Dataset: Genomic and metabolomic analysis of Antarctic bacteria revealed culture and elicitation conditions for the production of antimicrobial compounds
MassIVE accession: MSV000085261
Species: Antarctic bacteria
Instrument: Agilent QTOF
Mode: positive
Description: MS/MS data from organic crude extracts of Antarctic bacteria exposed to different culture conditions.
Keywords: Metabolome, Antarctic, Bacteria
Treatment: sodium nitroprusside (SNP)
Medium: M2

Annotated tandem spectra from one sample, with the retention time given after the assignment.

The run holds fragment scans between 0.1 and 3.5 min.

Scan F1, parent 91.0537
+++, 20-100%:
50.0143,61.0058,62.0145
++, 5-20%:
51.0189,63.0234 [C5H3+ loss of C2H4]
What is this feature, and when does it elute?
Best ion formula, uncertain: C7H7+. Confidence 0.83. Retention time: 1.5 min.

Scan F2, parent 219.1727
+++, 20-100%:
51.0223 [C4H3+],63.0236 [C5H3+],65.0383 [C5H5+],70.0620,77.0382 [C6H5+],79.0534 [C6H7+],89.0383 [C7H5+],91.0538 [C7H7+],105.0672,115.0526 [C9H7+],116.0597,118.0647,128.0654
++, 5-20%:
53.0373 [C4H5+],55.0556 [C4H7+],67.0524 [C5H7+],78.0445,103.0460,114.0443,127.0494,129.0682,155.0845
What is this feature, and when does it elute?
The ion is C15H23O+. Confidence 0.96. Retention time: 1.8 min.

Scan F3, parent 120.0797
+++, 20-100%:
50.0024 [C3N+ loss of C5H10],51.0104,52.0130,61.9974,63.0039
++, 5-20%:
55.9205,72.9890,73.9998
Which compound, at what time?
The ion is C8H10N+. Confidence 0.99. Retention time: 1.4 min.

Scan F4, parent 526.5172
+++, 20-100%:
55.0536 [C4H7+],57.0690 [C4H9+],70.0647,71.0848 [C5H11+],88.0743
++, 5-20%:
58.0717,67.0546 [C5H7+],69.0684 [C5H9+],72.0874,73.0279 [C3H5O2+],81.0655,89.0766,98.0915,102.0909
+, 0-5%:
85.1003 [C6H13+],86.1031,121.0981,246.1879
What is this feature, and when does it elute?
The ion is C33H68NO3+. Confidence 0.96. Retention time: 3.1 min.

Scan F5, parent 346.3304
+++, 20-100%:
57.0695 [C4H9+],58.0708,60.0418,70.0648
++, 5-20%:
55.0515,56.0498,71.0669,74.0601,89.0818,110.9807,120.0755,138.1030,146.9609,232.0961,250.9817
What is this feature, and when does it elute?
The ion is C20H44NO3+. Confidence 0.94. Retention time: 2.2 min.

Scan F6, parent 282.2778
+++, 20-100%:
55.0173 [C3H3O+],55.0542 [C4H7+],57.0688 [C4H9+],69.0701 [C5H9+]
++, 5-20%:
53.0388 [C4H5+],57.0325 [C3H5O+],67.0538 [C5H7+],79.0539 [C6H7+]
+, 0-5%:
56.0192,58.0745
Identity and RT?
The ion is C18H36NO+. May be an in-source fragment. Confidence 1.00. Retention time: 3.0 min.

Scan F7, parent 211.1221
+++, 20-100%:
51.0217 [C4H3+],65.0381 [C5H5+],77.0376 [C6H5+],89.0394 [C7H5+],91.0518,115.0523 [C9H7+ loss of C5H8N2],139.0527 [C11H7+ loss of C3H8N2],140.0516,166.0636 [C12H8N+ loss of C2H7N],167.0725
++, 5-20%:
63.0215 [C5H3+],66.0453,86.0115,88.0312,91.0353,92.0561,93.0549,114.0436,128.0553,141.0526,154.0580,165.0531
Which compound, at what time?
Likely formula C14H14N2 ([M+H]+, ion C14H15N2+). Confidence 0.87. Retention time: 1.9 min.
Candidates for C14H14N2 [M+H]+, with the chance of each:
- 7% N,N-diphenylaziridin-1-amine, c1ccc(N(c2ccccc2)N2CC2)cc1
- 5% 2-ethenyl-1,1-diphenylhydrazine, C=CNN(c1ccccc1)c1ccccc1
- 88% something else

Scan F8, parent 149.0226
+++, 20-100%:
50.0135,51.0231 [C4H3+ loss of C4H2O3],53.0021 [C3HO+ loss of C5H4O2],62.0132,63.0211 [C5H3+ loss of C3H2O3],74.0142
++, 5-20%:
65.0404,75.0234
+, 0-5%:
52.0298
Which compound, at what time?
The ion is C8H5O3+. Confidence 1.00. Retention time: 3.1 min.

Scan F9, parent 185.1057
+++, 20-100%:
51.0223 [C4H3+],53.0378 [C4H5+],54.0401,63.0225 [C5H3+],64.0296,65.0391 [C5H5+],66.0442,80.0481 [C5H6N+],81.0513,89.0380 [C7H5+ loss of C5H8N2],113.0343,115.0518,139.0536 [C11H7+ loss of CH6N2]
++, 5-20%:
52.0264,67.0459,77.0370 [C6H5+],91.0525 [C7H7+ loss of C5H6N2],92.0456,108.0655,140.0484 [C10H6N+ loss of C2H7N],141.0486,164.0543
Which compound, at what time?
Likely formula C12H12N2 ([M+H]+, ion C12H13N2+). Confidence 0.97. Retention time: 1.8 min.

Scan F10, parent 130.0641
+++, 20-100%:
50.0146,51.0224 [C4H3+ loss of C5H5N]
++, 5-20%:
52.0148,62.0144,63.0237 [C5H3+ loss of C4H5N],74.0125,76.0300
+, 0-5%:
57.9301
Annotation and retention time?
[M+H]+ of Quinoline (C9H7N); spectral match. c1ccc2cccnc2c1. Retention time: 1.7 min.

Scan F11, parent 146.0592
+++, 20-100%:
51.0216 [C4H3+ loss of C5H5NO],62.0142,63.0219 [C5H3+ loss of C4H5NO],65.0383 [C5H5+ loss of C4H3NO],89.0372 [C7H5+ loss of C2H3NO]
++, 5-20%:
50.0138,52.0256,64.0280,66.0425,74.0121,91.0549 [C7H7+ loss of C2HNO]
Identity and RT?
The ion is C9H8NO+. Confidence 1.00. Retention time: 1.5 min.

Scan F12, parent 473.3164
+++, 20-100%:
57.0700 [C4H9+],155.0254
++, 5-20%:
65.0374 [C5H5+],77.0375 [C6H5+],91.0530 [C7H7+],105.0675,173.0351 [C7H10O3P+],249.0672
+, 0-5%:
147.1153 [C11H15+],250.0755
Which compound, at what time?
The ion is C29H46O3P+. Confidence 0.98. Retention time: 3.1 min.

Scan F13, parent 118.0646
+++, 20-100%:
50.0133,51.0246,52.0171 [C3H2N+ loss of C5H6],61.0041,62.0157,63.0231 [C5H3+ loss of C3H5N],64.0289,65.0351,74.0137,75.0199,89.0391 [C7H5+ loss of CH3N],90.0379
++, 5-20%:
52.0297,66.0424,92.0396
Which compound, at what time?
The ion is C8H8N+. Confidence 1.00. Retention time: 1.5 min.

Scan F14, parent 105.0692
+++, 20-100%:
50.0145,51.0223 [C4H3+ loss of C4H6]
++, 5-20%:
61.0062,63.0223 [C5H3+ loss of C3H6]
Annotation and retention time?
The ion is C8H9+. Confidence 1.00. Retention time: 1.5 min.

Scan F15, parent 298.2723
+++, 20-100%:
55.0532 [C4H7+],67.0532 [C5H7+]
++, 5-20%:
55.0164 [C3H3O+],56.0576,60.0432 [C2H6NO+],62.0588 [C2H8NO+],69.0682 [C5H9+],70.0760,77.0378 [C6H5+],79.0519,82.0605,83.0872,84.0486,91.0497,93.0688 [C7H9+],113.0314,127.0552,128.0533,168.0636,186.0373,187.0460,225.0448
Annotation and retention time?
The ion is C18H36NO2+. Confidence 0.91. Retention time: 2.6 min.

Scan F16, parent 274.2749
+++, 20-100%:
55.0401,55.0540 [C4H7+],57.0697 [C4H9+],70.0646 [C4H8N+]
++, 5-20%:
58.0629,68.0497 [C4H6N+],88.0734,119.0535
+, 0-5%:
71.0665
What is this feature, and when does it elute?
C16H35NO2, [M+H]+: Lauryldiethanolamine or an isomer (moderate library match). C(CO)N(CCO)CCCCCCCCCCCC The spectrum does not place double bonds or branches. Retention time: 2.0 min.

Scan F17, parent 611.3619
+++, 20-100%:
57.0693 [C4H9+],293.0707,294.0692,387.1090
++, 5-20%:
58.0720,70.0647,77.0396 [C6H5+],95.0467,105.0696 [C8H9+],155.0816 [C5H16O3P+],217.0370,230.1029,275.0570,311.0813 [C18H16O3P+],388.1126
+, 0-5%:
91.0521,117.0716,153.0694 [C12H9+],295.0697
Annotation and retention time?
Likely formula C40H51O3P ([M+H]+, ion C40H52O3P+). Likely class: Benzene and substituted derivatives. Confidence 0.96. Retention time: 3.3 min.
Candidates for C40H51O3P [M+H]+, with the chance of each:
- 7% CC(C)(C)c1ccc(OP(=O)(Oc2ccc(C(C)(C)C)cc2C(C)(C)C)c2ccc(-c3ccccc3)cc2)c(C(C)(C)C)c1
- 5% CC(C)(C)c1ccc(OP(Oc2ccccc2-c2ccccc2)Oc2ccc(C(C)(C)C)cc2C(C)(C)C)c(C(C)(C)C)c1 (in silico)
- 3% CC(C)(C)c1ccc(OP(Oc2ccc(-c3ccccc3)cc2)Oc2ccc(C(C)(C)C)cc2C(C)(C)C)c(C(C)(C)C)c1 (in silico)
- 85% something else
